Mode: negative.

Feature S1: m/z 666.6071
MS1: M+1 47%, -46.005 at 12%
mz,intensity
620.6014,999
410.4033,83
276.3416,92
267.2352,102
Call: Composition C41H80NO5-; not identified further. Class: Sphingolipids. Retention time: 13.6 min. Energy setting: 25.
Fragment ions: m/z 620.6014 C40H78NO3-

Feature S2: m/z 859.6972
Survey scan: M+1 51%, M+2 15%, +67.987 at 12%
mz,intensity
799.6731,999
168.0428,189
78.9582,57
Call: SM 42:1;O2, C47H95N2O6P, [M+HCOO]-; sphingomyelin by its class-specific fragments. Retention time: 13.7 min. Energy setting: 25.
Fragment ions: m/z 799.6731 C46H92N2O6P-; m/z 168.0428 C4H11NO4P-

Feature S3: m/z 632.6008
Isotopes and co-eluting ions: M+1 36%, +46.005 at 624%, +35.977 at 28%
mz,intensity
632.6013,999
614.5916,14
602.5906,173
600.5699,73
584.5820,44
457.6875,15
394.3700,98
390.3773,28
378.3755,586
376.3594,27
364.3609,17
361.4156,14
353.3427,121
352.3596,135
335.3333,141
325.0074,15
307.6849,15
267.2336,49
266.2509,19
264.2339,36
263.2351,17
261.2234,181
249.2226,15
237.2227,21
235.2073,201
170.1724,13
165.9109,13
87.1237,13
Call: Composition C41H78NO3-; not identified further. Class: Fatty Acyls. Retention time: 13.7 min. Energy setting: 25.
Fragment ions: m/z 632.6013 precursor; m/z 602.5906 C40H76NO2-; m/z 394.3700 C25H48NO2-; m/z 378.3755 C25H48NO-; m/z 376.3594 C25H46NO-; m/z 353.3427 C23H45O2-; m/z 352.3596 C23H46NO-; m/z 335.3333 C23H43O-; m/z 267.2336 C17H31O2-; m/z 264.2339 C17H30NO-; m/z 261.2234 C18H29O-; m/z 235.2073 C16H27O-

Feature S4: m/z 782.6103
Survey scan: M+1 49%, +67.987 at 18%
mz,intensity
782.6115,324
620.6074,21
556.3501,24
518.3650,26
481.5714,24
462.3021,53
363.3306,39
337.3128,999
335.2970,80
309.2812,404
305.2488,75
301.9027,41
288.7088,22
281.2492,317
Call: Ion C45H85NO7P-, likely [M-H]- of C45H86NO7P; structure open. Class: Glycerophospholipids. Retention time: 13.5 min. Energy setting: 25.
Fragment ions: m/z 782.6115 precursor; m/z 337.3128 C22H41O2-; m/z 335.2970 C22H39O2-; m/z 309.2812 C20H37O2-; m/z 305.2488 C20H33O2-; m/z 281.2492 C18H33O2-

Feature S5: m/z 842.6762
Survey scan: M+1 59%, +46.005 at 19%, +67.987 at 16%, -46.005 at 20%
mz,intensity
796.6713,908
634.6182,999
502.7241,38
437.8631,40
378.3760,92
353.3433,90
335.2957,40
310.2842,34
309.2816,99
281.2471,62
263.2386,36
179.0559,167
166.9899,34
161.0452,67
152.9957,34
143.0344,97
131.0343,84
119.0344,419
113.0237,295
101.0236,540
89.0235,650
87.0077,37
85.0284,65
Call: Composition C48H92NO10-; not identified further. Retention time: 13.6 min. Energy setting: 25.
Fragment ions: m/z 796.6713 C47H90NO8-; m/z 634.6182 C41H80NO3-; m/z 378.3760 C25H48NO-; m/z 353.3433 C23H45O2-; m/z 335.2957 C22H39O2-; m/z 309.2816 C20H37O2-; m/z 179.0559 C6H11O6-; m/z 161.0452 C6H9O5-; m/z 119.0344 C4H7O4-

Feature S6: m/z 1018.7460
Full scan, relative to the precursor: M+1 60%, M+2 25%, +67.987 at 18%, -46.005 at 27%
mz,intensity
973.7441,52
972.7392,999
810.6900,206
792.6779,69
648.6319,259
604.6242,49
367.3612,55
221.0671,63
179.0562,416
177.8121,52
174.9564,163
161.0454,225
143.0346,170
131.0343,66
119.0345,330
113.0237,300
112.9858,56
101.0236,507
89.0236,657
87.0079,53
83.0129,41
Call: Composition C55H104NO15-; not identified further. Class: Sphingolipids. Retention time: 13.6 min. Energy setting: 25.
Fragment ions: m/z 972.7392 C54H102NO13-; m/z 648.6319 C42H82NO3-; m/z 221.0671 C8H13O7-; m/z 179.0562 C6H11O6-; m/z 161.0454 C6H9O5-; m/z 143.0346 C6H7O4-; m/z 119.0345 C4H7O4-

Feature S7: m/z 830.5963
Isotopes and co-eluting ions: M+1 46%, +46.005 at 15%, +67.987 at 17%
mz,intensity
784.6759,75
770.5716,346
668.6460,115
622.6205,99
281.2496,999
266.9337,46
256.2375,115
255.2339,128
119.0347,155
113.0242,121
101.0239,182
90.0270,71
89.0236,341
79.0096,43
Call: Head-group and chain ions give phosphatidylcholine: PC 18:1_18:1, C44H84NO8P, [M+HCOO]-. Chain lengths come from the fragments; sn-positions and double-bond positions are open. Retention time: 13.6 min. Energy setting: 25.
Fragment ions: m/z 770.5716 C43H81NO8P-; m/z 281.2496 C18H33O2-; m/z 255.2339 C16H31O2-; m/z 119.0347 C4H7O4-; m/z 113.0242 C5H5O3-; m/z 101.0239 C4H5O3-

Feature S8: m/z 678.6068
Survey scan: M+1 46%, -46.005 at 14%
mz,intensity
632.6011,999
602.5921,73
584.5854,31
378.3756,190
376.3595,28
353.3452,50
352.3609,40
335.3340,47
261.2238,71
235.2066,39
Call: Composition C42H80NO5-; not identified further. Retention time: 13.7 min. Energy setting: 25.
Fragment ions: m/z 632.6011 C41H78NO3-; m/z 378.3756 C25H48NO-; m/z 261.2238 C18H29O-

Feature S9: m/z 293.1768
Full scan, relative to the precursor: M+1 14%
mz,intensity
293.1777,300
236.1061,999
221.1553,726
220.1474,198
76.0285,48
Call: Ion C17H25O4-, likely [M-H]- of C17H26O4; structure open. Retention time: 13.7 min. Energy setting: 25.
Candidates for C17H26O4 [M-H]-, with the chance of each: CC(C)(C)C1=CC(O)(CCC(=O)O)C=C(C(C)(C)C)C1=O 0.18; CCOC(=O)C1=CC(O)(C(C)(C)C)C(=O)C(C(C)(C)C)=C1 0.04; (3,5-ditert-butyl-4-hydroxyphenyl) 3-hydroxypropanoate, CC(C)(C)c1cc(OC(=O)CCO)cc(C(C)(C)C)c1O 0.04; not listed 0.74
Fragment ions: m/z 293.1777 precursor; m/z 236.1061 C13H16O4-•; m/z 221.1553 C14H21O2-; m/z 220.1474 C14H20O2-•

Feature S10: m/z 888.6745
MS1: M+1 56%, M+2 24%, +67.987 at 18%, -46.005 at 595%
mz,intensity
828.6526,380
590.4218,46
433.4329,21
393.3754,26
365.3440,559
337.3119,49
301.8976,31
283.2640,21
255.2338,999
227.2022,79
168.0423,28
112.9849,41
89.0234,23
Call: PC 16:0_24:1, C48H94NO8P, [M+HCOO]-; phosphatidylcholine by its class-specific fragments. Retention time: 13.6 min. Energy setting: 25.
Fragment ions: m/z 828.6526 C47H91NO8P-; m/z 590.4218 C31H61NO7P-; m/z 365.3440 C24H45O2-; m/z 337.3119 C22H41O2-; m/z 255.2338 C16H31O2-; m/z 227.2022 C14H27O2-

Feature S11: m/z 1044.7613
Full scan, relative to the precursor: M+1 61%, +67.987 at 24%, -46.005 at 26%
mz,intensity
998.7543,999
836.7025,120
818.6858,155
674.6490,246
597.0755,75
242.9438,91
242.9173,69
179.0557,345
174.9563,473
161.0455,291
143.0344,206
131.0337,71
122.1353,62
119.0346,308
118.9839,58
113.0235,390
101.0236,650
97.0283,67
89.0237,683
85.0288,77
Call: Composition C57H106NO15-; not identified further. Class: Sphingolipids. Retention time: 13.6 min. Energy setting: 25.
Fragment ions: m/z 998.7543 C56H104NO13-; m/z 836.7025 C50H94NO8-; m/z 674.6490 C44H84NO3-; m/z 179.0557 C6H11O6-; m/z 161.0455 C6H9O5-; m/z 119.0346 C4H7O4-

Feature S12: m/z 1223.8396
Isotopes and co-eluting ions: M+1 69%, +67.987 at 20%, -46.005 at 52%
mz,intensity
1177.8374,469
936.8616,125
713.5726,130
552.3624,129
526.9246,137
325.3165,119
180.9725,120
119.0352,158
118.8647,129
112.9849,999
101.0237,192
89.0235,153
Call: No confident match or formula. Retention time: 13.7 min. Energy setting: 25.

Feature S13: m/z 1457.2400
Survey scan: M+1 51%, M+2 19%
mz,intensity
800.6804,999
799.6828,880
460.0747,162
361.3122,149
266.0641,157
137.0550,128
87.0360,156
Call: No confident match or formula. Retention time: 13.8 min. Energy setting: 25.

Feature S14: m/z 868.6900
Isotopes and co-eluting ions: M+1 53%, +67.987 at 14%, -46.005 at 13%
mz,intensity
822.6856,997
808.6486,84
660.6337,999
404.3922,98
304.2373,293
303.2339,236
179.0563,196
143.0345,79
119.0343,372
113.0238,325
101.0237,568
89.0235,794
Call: Composition C50H94NO10-; not identified further. Retention time: 13.5 min. Energy setting: 25.
Fragment ions: m/z 822.6856 C49H92NO8-; m/z 660.6337 C43H82NO3-; m/z 404.3922 C27H50NO-; m/z 303.2339 C20H31O2-; m/z 179.0563 C6H11O6-; m/z 143.0345 C6H7O4-; m/z 113.0238 C5H5O3-

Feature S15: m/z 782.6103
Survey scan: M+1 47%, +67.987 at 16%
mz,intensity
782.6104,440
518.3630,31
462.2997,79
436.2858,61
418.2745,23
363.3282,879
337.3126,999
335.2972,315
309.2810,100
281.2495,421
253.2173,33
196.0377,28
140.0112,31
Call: Composition C45H85NO7P-; not identified further. Class: Glycerophospholipids. Retention time: 13.7 min. Energy setting: 25.
Fragment ions: m/z 782.6104 precursor; m/z 462.2997 C23H45NO6P-; m/z 436.2858 C21H43NO6P-; m/z 363.3282 C24H43O2-; m/z 337.3126 C22H41O2-; m/z 335.2972 C22H39O2-; m/z 309.2810 C20H37O2-; m/z 281.2495 C18H33O2-

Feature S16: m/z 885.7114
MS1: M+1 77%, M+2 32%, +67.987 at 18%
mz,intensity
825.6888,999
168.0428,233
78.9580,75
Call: Fragments are those of a sphingomyelin. Mass fits SM 44:2;O2, C49H97N2O6P, as [M+HCOO]-. Retention time: 13.7 min. Energy setting: 25.
Fragment ions: m/z 825.6888 C48H94N2O6P-; m/z 168.0428 C4H11NO4P-

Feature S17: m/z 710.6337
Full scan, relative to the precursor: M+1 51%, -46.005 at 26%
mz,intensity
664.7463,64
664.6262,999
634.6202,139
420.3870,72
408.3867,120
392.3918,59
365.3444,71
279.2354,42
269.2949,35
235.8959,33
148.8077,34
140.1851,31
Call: Composition C43H84NO6-; not identified further. Class: Sphingolipids. Retention time: 13.6 min. Energy setting: 25.
Fragment ions: m/z 664.6262 C42H82NO4-; m/z 420.3870 C27H50NO2-; m/z 408.3867 C26H50NO2-; m/z 392.3918 C26H50NO-; m/z 365.3444 C24H45O2-

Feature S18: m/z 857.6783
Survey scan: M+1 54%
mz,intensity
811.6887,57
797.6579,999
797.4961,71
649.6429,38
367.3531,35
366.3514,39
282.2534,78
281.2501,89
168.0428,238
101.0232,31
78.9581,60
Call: Level 3: SM 42:2;O2 | C47H93N2O6P | [M+HCOO]-. Retention time: 13.7 min. Energy setting: 25.
Fragment ions: m/z 797.6579 C46H90N2O6P-; m/z 281.2501 C18H33O2-; m/z 168.0428 C4H11NO4P-

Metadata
Species: Homo sapiens
Acquired on: ABI Sciex 6600 TripleTOF
Run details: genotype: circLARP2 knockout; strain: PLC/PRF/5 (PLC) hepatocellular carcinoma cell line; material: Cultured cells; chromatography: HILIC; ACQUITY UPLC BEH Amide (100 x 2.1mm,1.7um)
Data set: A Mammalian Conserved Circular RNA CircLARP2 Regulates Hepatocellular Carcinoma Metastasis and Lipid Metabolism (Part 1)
